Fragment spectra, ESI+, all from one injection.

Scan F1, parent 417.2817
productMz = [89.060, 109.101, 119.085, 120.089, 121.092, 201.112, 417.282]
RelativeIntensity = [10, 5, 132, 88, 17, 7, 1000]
ann = ["C4H9O2+", "C8H13+", "C9H11+", "", "", "C10H17O4+", "precursor"]
Interpretation: Likely formula C20H42O7 ([M+Na]+, ion C20H42NaO7+). This ion alone may not settle the call. tR 343 s.

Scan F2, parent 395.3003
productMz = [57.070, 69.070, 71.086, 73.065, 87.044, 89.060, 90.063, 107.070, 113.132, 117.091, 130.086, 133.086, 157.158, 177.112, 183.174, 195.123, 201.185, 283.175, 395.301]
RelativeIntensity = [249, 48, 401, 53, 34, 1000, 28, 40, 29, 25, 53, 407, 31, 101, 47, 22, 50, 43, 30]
ann = ["C4H9+", "C5H9+", "C5H11+", "C4H9O+", "", "C4H9O2+", "", "C4H11O3+", "", "", "", "", "", "C8H17O4+", "C12H23O+", "", "C12H25O2+", "C12H27O7+", "precursor"]
Interpretation: Composition C20H43O7+; not identified further. tR 344 s.

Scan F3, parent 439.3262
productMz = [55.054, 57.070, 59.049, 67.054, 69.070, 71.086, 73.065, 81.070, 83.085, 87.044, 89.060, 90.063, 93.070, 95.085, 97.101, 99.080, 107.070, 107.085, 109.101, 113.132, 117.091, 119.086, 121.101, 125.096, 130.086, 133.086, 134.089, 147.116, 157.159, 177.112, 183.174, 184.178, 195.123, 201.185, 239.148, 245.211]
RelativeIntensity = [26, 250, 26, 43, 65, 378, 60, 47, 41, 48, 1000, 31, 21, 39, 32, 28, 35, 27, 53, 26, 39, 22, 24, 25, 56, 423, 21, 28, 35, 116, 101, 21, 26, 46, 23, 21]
ann = ["", "C4H9+", "", "", "C5H9+", "C5H11+", "C4H9O+", "", "C6H11+", "C4H7O2+", "C4H9O2+", "", "", "", "C7H13+", "", "", "", "", "C8H17+", "C6H13O2+", "", "", "", "", "", "", "", "", "C8H17O4+", "", "", "C8H19O5+", "C12H25O2+", "C10H23O6+", ""]
Interpretation: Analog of Laureth-5 (CCCCCCCCCCCCOCCOCCOCCOCCOCCO); mass difference +31.9898, +O2. (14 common, 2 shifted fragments) Formula C22H46O8, [M+H]+. The formula is firmer than the structure. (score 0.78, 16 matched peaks). tR 345 s.

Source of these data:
Source given for the study: built environment
Instrument: Q Exactive
Surface location: floor_by_exit
Extract: 50% ethanol
Setting: research building
Material: linoleum surface swab
Method: C18 positive ESI Q Exactive Plus
Data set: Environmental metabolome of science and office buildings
Keywords: built environment
